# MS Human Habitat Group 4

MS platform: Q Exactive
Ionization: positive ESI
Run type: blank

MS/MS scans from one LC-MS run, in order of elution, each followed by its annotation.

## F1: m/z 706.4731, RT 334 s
706.472 (42) [C36H68NO12+ precursor]
291.231 (31)
247.206 (25) [C17H27O+]
205.107 (16) [C9H17O5+]
177.112 (19) [C8H17O4+]
165.091 (12) [C10H13O2+]
147.080 (13) [C10H11O+]
133.086 (57) [C6H13O3+]
121.065 (15) [C8H9O+]
117.091 (12) [C6H13O2+]
117.056 (8)
89.060 (100) [C4H9O2+]
87.045 (27) [C4H7O2+]
85.102 (21) [C6H13+]
Assignment: C36H68NO12+; most likely C36H64O12 as [M+NH4]+. No structure assigned.
Chance of each structure for C36H64O12 [M+NH4]+: CCCCCCCCCc1ccc(OCCOCCOCCOCCOCCOCCOCCOCCOCCOCCC(=O)O)cc1 0.25 | CCCCCCCCCc1ccc(OCCOCCOCCOCCOCCOCCOCCOCCOCCOCC(=O)OC)cc1 0.04 | not listed 0.71

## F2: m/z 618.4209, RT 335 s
618.420 (60) [C32H60NO10+ precursor]
447.260 (18) [C22H39O9+]
291.231 (56)
272.201 (31)
247.205 (36)
209.117 (15) [C12H17O3+]
205.107 (16) [C9H17O5+]
177.112 (23) [C8H17O4+]
165.091 (26) [C10H13O2+]
133.086 (78) [C6H13O3+]
121.065 (34) [C8H9O+]
89.060 (100) [C4H9O2+]
87.045 (21) [C4H7O2+]
85.102 (26) [C6H13+]
Assignment: C32H60NO10+; most likely C32H56O10 as [M+NH4]+. No structure assigned.
Chance of each structure for C32H56O10 [M+NH4]+: CCCCCCCCCc1ccc(OCCOCCOCCOCCOCCOCCOCCOCCC(=O)O)cc1 0.30 | CCCCCCCCCc1ccc(OCCOCCOCCOCCOCCOCCOCCOCC(=O)OC)cc1 0.03 | not listed 0.67

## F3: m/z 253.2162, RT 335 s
253.216 (100) [C16H29O2+ precursor]
237.221 (17)
235.205 (16) [C16H27O+ (loss of H2O)]
219.211 (21)
137.132 (22) [C10H17+]
123.117 (28) [C9H15+]
121.101 (20) [C9H13+]
109.101 (47) [C8H13+]
97.102 (51) [C7H13+]
95.086 (67) [C7H11+]
85.102 (20) [C6H13+]
85.029 (58) [C4H5O2+]
83.086 (48) [C6H11+]
81.070 (49) [C6H9+]
Assignment: Ion formula C16H29O2+; adduct and structure open.

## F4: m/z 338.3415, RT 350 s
338.341 (100) [C22H44NO+ precursor]
321.315 (37)
303.304 (29) [C22H39+ (loss of H2O + NH3)]
149.133 (18) [C11H17+]
135.117 (27) [C10H15+]
121.101 (25) [C9H13+]
114.092 (20) [C6H12NO+]
111.117 (29) [C8H15+]
109.101 (26) [C8H13+]
100.076 (20) [C5H10NO+]
97.102 (61) [C7H13+]
95.086 (39) [C7H11+]
83.086 (57) [C6H11+]
81.070 (32) [C6H9+]
Assignment: Ion formula C22H44NO+; adduct and structure open.

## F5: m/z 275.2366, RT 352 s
275.237 (100) [C19H31O+ precursor]
257.226 (8)
201.166 (4)
165.127 (11) [C11H17O+]
137.096 (7) [C9H13O+]
135.119 (3)
124.086 (4)
123.118 (4)
123.081 (54) [C8H11O+]
121.103 (3)
111.081 (17) [C7H11O+]
109.101 (6) [C8H13+]
95.086 (12) [C7H11+]
81.070 (5) [C6H9+]
Assignment: C19H31O+; most likely C19H30O as [M+H]+. No structure assigned.
Chance of each structure for C19H30O [M+H]+: C=C1C(=O)CCC2C1(C)CCC1C(C)(C)CCCC12C 0.08 | CC12CCC3C(CCC4CCCCC43C)C1CC=C2O 0.06 | CC12CCCC1C1CCC3CCC=C(O)C3(C)C1CC2 0.05 | CCC1=C2CCC3C(C)(C)CCCC3(C)C2CCC1=O 0.03 | not listed 0.78

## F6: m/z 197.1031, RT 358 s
197.103 (21) [C8H13N4O2+ precursor]
179.093 (66) [C8H11N4O+ (loss of H2O)]
155.092 (44) [C6H11N4O+ (loss of C2H2O)]
153.115 (24)
151.098 (81) [C7H11N4+ (loss of CH2O2)]
138.102 (32) [C7H12N3+ (loss of CHNO2)]
137.082 (44) [C6H9N4+ (loss of C2H4O2)]
131.975 (30)
113.964 (31)
113.083 (37) [C4H9N4+ (loss of C4H4O2)]
112.087 (43) [C5H10N3+ (loss of C3H3NO2)]
111.092 (30) [C6H11N2+ (loss of C2H2N2O2)]
110.072 (100) [C5H8N3+ (loss of C3H5NO2)]
85.077 (24) [C4H9N2+]
Assignment: C8H13N4O2+; most likely C8H12N4O2 as [M+H]+. No structure assigned.
Chance of each structure for C8H12N4O2 [M+H]+: 2-acetamido-3-(1H-imidazol-5-yl)propanamide, CC(=O)NC(Cc1cnc[nH]1)C(N)=O 0.09 | N-acetyl-2-amino-3-(1H-imidazol-5-yl)propanamide, CC(=O)NC(=O)C(N)Cc1cnc[nH]1 0.06 | CC(=N)NC(Cc1cnc[nH]1)C(=O)O (in silico) 0.03 | not listed 0.82

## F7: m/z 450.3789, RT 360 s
406.365 (16)
405.359 (38) [C23H49O5+ (loss of CH3NO)]
195.123 (56) [C8H19O5+]
177.114 (6)
133.086 (48)
130.027 (4)
107.071 (6) [C4H11O3+]
97.103 (11)
89.060 (100)
87.093 (5)
85.103 (20)
85.077 (6)
Assignment: C24H52NO6+; most likely C24H48O6 as [M+NH4]+. No structure assigned.

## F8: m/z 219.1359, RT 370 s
219.136 (82) [C10H15N6+ precursor]
179.093 (89)
178.109 (76) [C8H12N5+ (loss of C2H3N)]
177.114 (63)
161.082 (44) [C8H9N4+ (loss of C2H6N2)]
156.969 (38)
151.097 (37) [C7H11N4+ (loss of C3H4N2)]
138.102 (32) [C7H12N3+ (loss of C3H3N3)]
137.082 (100) [C6H9N4+ (loss of C4H6N2)]
136.087 (67) [C7H10N3+ (loss of C3H5N3)]
131.974 (51)
113.964 (92)
112.087 (70) [C5H10N3+]
110.072 (95) [C5H8N3+]
Assignment: Ion formula C10H15N6+; adduct and structure open.

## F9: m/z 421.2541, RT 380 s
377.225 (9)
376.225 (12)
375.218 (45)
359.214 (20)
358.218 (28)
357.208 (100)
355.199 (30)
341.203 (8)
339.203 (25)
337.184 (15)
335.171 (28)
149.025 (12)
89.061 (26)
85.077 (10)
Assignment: No confident match or formula.

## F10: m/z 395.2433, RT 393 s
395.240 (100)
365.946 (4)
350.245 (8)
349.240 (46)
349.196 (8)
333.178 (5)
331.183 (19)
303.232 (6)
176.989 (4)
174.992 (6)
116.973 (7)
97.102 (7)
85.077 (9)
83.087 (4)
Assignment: Unassigned.

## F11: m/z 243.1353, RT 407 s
243.136 (37) [C12H15N6+ precursor]
226.180 (36)
221.122 (11)
220.119 (55)
203.115 (14)
202.109 (100) [C10H12N5+ (loss of C2H3N)]
179.092 (25)
161.082 (77) [C8H9N4+ (loss of C4H6N2)]
136.089 (10)
135.068 (9)
134.073 (9)
120.057 (8)
110.073 (9)
95.062 (8)
Assignment: Ion formula C12H15N6+; adduct and structure open. Another ion of the same compound would help confirm this.

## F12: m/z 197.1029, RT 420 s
197.103 (19) [C8H13N4O2+ precursor]
179.093 (39) [C8H11N4O+ (loss of H2O)]
155.093 (31) [C6H11N4O+ (loss of C2H2O)]
153.113 (18) [C7H13N4+ (loss of CO2)]
151.098 (87) [C7H11N4+ (loss of CH2O2)]
138.102 (33) [C7H12N3+ (loss of CHNO2)]
137.082 (29) [C6H9N4+ (loss of C2H4O2)]
113.083 (20) [C4H9N4+ (loss of C4H4O2)]
112.087 (52) [C5H10N3+ (loss of C3H3NO2)]
111.092 (37) [C6H11N2+ (loss of C2H2N2O2)]
110.072 (100) [C5H8N3+ (loss of C3H5NO2)]
97.076 (18) [C5H9N2+]
85.077 (26) [C4H9N2+]
83.061 (19) [C4H7N2+]
Assignment: C8H13N4O2+; most likely C8H12N4O2 as [M+H]+. No structure assigned.
Chance of each structure for C8H12N4O2 [M+H]+: 2-acetamido-3-(1H-imidazol-5-yl)propanamide, CC(=O)NC(Cc1cnc[nH]1)C(N)=O 0.09 | N-acetyl-2-amino-3-(1H-imidazol-5-yl)propanamide, CC(=O)NC(=O)C(N)Cc1cnc[nH]1 0.06 | CC(=N)NC(Cc1cnc[nH]1)C(=O)O (in silico) 0.03 | not listed 0.82

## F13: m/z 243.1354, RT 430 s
243.136 (35) [C12H15N6+ precursor]
226.180 (32)
221.125 (9)
220.119 (59)
203.115 (11)
202.109 (100) [C10H12N5+ (loss of C2H3N)]
179.092 (23)
175.100 (8)
162.089 (7)
161.082 (73) [C8H9N4+ (loss of C4H6N2)]
136.089 (10)
134.073 (9)
120.057 (11)
110.073 (10)
Assignment: Ion formula C12H15N6+; adduct and structure open. Another ion of the same compound would help confirm this.

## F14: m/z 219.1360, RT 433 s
219.136 (67) [C10H15N6+ precursor]
202.109 (26) [C10H12N5+ (loss of NH3)]
179.093 (96)
178.109 (62) [C8H12N5+ (loss of C2H3N)]
177.113 (54)
175.098 (25) [C9H11N4+ (loss of CH4N2)]
161.082 (40) [C8H9N4+ (loss of C2H6N2)]
151.097 (27) [C7H11N4+ (loss of C3H4N2)]
137.082 (100) [C6H9N4+ (loss of C4H6N2)]
136.087 (67) [C7H10N3+ (loss of C3H5N3)]
112.087 (71) [C5H10N3+]
111.092 (27) [C6H11N2+]
110.072 (74) [C5H8N3+]
109.077 (28) [C6H9N2+]
Assignment: Ion formula C10H15N6+; adduct and structure open.

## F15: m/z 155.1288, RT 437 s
155.129 (23) [C7H15N4+ precursor]
139.123 (7)
138.102 (18) [C7H12N3+ (loss of NH3)]
114.103 (23) [C5H12N3+ (loss of C2H3N)]
114.066 (5)
113.107 (8) [C6H13N2+ (loss of CH2N2)]
112.087 (16) [C5H10N3+ (loss of C2H5N)]
111.092 (19) [C6H11N2+ (loss of CH4N2)]
110.072 (100) [C5H8N3+ (loss of C2H7N)]
109.076 (9) [C6H9N2+ (loss of CH6N2)]
98.097 (10) [C6H12N+ (loss of CH3N3)]
97.076 (17) [C5H9N2+ (loss of C2H6N2)]
87.092 (5) [C4H11N2+ (loss of C3H4N2)]
85.077 (6) [C4H9N2+ (loss of C3H6N2)]
Assignment: C7H15N4+; most likely C7H14N4 as [M+H]+. No structure assigned.

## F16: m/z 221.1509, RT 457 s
221.153 (54) [C10H17N6+ precursor]
205.148 (24)
179.092 (24)
177.113 (26)
164.118 (25) [C9H14N3+ (loss of CH3N3)]
163.098 (25) [C8H11N4+ (loss of C2H6N2)]
138.102 (43) [C7H12N3+ (loss of C3H5N3)]
137.082 (37) [C6H9N4+ (loss of C4H8N2)]
136.087 (31) [C7H10N3+ (loss of C3H7N3)]
112.087 (100) [C5H10N3+]
111.092 (38) [C6H11N2+]
110.071 (43) [C5H8N3+]
97.076 (26) [C5H9N2+]
85.077 (25) [C4H9N2+]
Assignment: Ion formula C10H17N6+; adduct and structure open. Another ion of the same compound would help confirm this.
